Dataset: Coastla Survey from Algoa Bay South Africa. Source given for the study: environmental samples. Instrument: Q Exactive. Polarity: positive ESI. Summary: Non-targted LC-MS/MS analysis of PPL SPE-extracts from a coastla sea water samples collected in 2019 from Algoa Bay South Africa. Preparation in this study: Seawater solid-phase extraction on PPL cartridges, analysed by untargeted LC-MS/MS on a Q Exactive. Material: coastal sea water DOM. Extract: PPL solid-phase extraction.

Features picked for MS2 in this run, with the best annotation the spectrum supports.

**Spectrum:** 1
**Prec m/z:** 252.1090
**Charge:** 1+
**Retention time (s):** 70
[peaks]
220.0829[1000] <C9H10N5O2+ loss of CH4O>
252.1082[805] <precursor>
192.0879[101] <C8H10N5O+ loss of C2H4O2>
Assignment: The ion is C10H14N5O3+. (p = 0.99)

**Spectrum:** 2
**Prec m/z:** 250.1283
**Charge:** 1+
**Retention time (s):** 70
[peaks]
111.0443[1000] <C6H7O2+ loss of C4H13NO4>
200.0916[140] <C9H14NO4+ loss of CH6O2>
168.0654[134] <C8H10NO3+ loss of C2H10O3>
112.0760[58] <C6H10NO+ loss of C4H10O5>
140.0705[53] <C7H10NO2+ loss of C3H10O4>
232.1169[39]
126.0551[35]
124.0759[33]
Assignment: Ion C10H20NO6+, likely [M+H]+ of C10H19NO6; structure open. Likely class: Organooxygen compounds. (p = 0.95).
Candidates for C10H19NO6 [M+H]+, with the chance of each: CNC(=O)C1OC(O)C(OC)C(OC)C1OC (in silico) 0.11; COC1OC(C)C(NC(=O)CO)C(O)C1OC 0.04; none of these 0.85

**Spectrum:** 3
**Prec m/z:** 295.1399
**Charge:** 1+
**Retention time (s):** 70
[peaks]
295.1400[1000] <precursor>
265.1294[648] <C12H17N4O3+ loss of CH2O>
122.0715[259] <C6H8N3+ loss of C7H11NO4>
111.0443[73] <C6H7O2+ loss of C7H12N4O2>
84.0815[53] <C5H10N+>
151.0978[42]
81.0454[42] <C4H5N2+>
149.0825[38] <C7H9N4+ loss of C6H10O4>
277.1211[31]
197.1038[27] <C8H13N4O2+ loss of C5H6O2>
123.0801[27] <C8H11O+ loss of C5H8N4O3>
99.0445[20]
Assignment: Best ion formula, uncertain: C13H19N4O4+. (p = 0.53)

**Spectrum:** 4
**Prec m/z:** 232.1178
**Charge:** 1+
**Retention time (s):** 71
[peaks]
111.0444[1000] <C6H7O2+ loss of C4H11NO3>
102.0554[280] <C4H8NO2+ loss of C6H10O3>
168.0656[108] <C8H10NO3+ loss of C2H8O2>
112.0760[72] <C6H10NO+ loss of C4H8O4>
140.0707[66] <C7H10NO2+ loss of C3H8O3>
232.1171[64] <precursor>
200.0919[55] <C9H14NO4+ loss of CH4O>
190.1078[51] <C8H16NO4+ loss of C2H2O>
172.0971[40] <C8H14NO3+ loss of C2H4O2>
208.9550[36]
124.0758[34]
214.1077[30]
Assignment: Ion C10H18NO5+, likely [M+H]+ of C10H17NO5; structure open. (p = 0.92)

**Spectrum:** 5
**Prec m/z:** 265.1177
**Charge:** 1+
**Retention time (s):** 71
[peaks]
265.1173[1000] <precursor>
247.1079[759] <C13H15N2O3+ loss of H2O>
230.0809[470] <C13H12NO3+ loss of H2O + NH3>
148.0393[410] <C8H6NO2+ loss of C5H11NO2>
100.0761[205] <C5H10NO+ loss of C8H7NO3>
102.0554[71] <C4H8NO2+ loss of C9H9NO2>
133.0283[59] <C8H5O2+ loss of C5H12N2O2>
219.1128[58] <C12H15N2O2+ loss of CH2O2>
167.0931[57]
221.0892[50]
247.1332[45]
202.0865[37] <C12H12NO2+ loss of CH5NO2>
145.1015[35] <C11H13+ loss of C2H4N2O4>
205.1222[34]
160.0398[30]
173.1328[28]
122.0716[26]
188.0711[26]
191.0698[25]
123.0802[25]
135.0812[25]
187.1122[25]
201.1029[23]
Assignment: Ion C13H17N2O4+, likely [M+H]+ of C13H16N2O4; structure open. (p = 0.93)

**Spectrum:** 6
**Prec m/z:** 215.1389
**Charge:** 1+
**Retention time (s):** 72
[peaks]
116.0709[1000] <C5H10NO2+ loss of C5H9NO>
215.1381[255] <precursor>
84.9603[121]
176.9383[116]
158.9279[73]
114.0553[71] <C5H8NO2+ loss of C5H11NO>
204.9330[61]
156.0653[34]
126.0552[33]
Assignment: Ion C10H19N2O3+, likely [M+H]+ of C10H18N2O3; structure open. Likely class: Carboxylic acids and derivatives. (p = 0.91)

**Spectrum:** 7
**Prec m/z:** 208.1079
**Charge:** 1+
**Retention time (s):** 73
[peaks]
166.0975[1000] <C8H12N3O+ loss of C2H2O>
148.0869[806] <C8H10N3+ loss of C2H4O2>
138.1026[377] <C7H12N3+ loss of C3H2O2>
149.0709[375] <C8H9N2O+ loss of C2H5NO>
139.0866[255] <C7H11N2O+ loss of C3H3NO>
208.1079[244] <precursor>
167.0815[178] <C8H11N2O2+ loss of C2H3N>
121.0762[164] <C7H9N2+ loss of C3H5NO2>
97.0765[122] <C5H9N2+ loss of C5H5NO2>
80.0501[80] <C5H6N+ loss of C5H8N2O2>
190.0983[61] <C10H12N3O+ loss of H2O>
96.0686[35]
Assignment: The ion is C10H14N3O2+. (p = 0.99)

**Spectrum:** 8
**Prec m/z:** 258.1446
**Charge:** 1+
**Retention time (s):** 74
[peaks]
157.0972[1000] <C7H13N2O2+ loss of C4H7NO2>
173.0921[453] <C7H13N2O3+ loss of C4H7NO>
139.0866[420] <C7H11N2O+ loss of C4H9NO3>
114.0553[383] <C5H8NO2+ loss of C6H12N2O2>
181.0972[381] <C9H13N2O2+ loss of C2H7NO2>
98.0605[262] <C5H8NO+ loss of C6H12N2O3>
131.0816[247] <C5H11N2O2+ loss of C6H9NO2>
140.0706[184] <C7H10NO2+ loss of C4H10N2O2>
115.0869[178] <C5H11N2O+ loss of C6H9NO3>
199.1075[148] <C9H15N2O3+ loss of C2H5NO>
155.0813[141] <C7H11N2O2+ loss of C4H9NO2>
84.0449[89] <C4H6NO+ loss of C7H14N2O3>
172.0971[70] <C8H14NO3+ loss of C3H6N2O>
198.1239[66] <C9H16N3O2+ loss of C2H4O2>
122.0604[53] <C7H8NO+ loss of C4H12N2O3>
112.0758[33]
171.0629[32]
Assignment: Ion C11H20N3O4+, likely [M+H]+ of C11H19N3O4; structure open. Likely class: Carboxylic acids and derivatives. (p = 0.72)
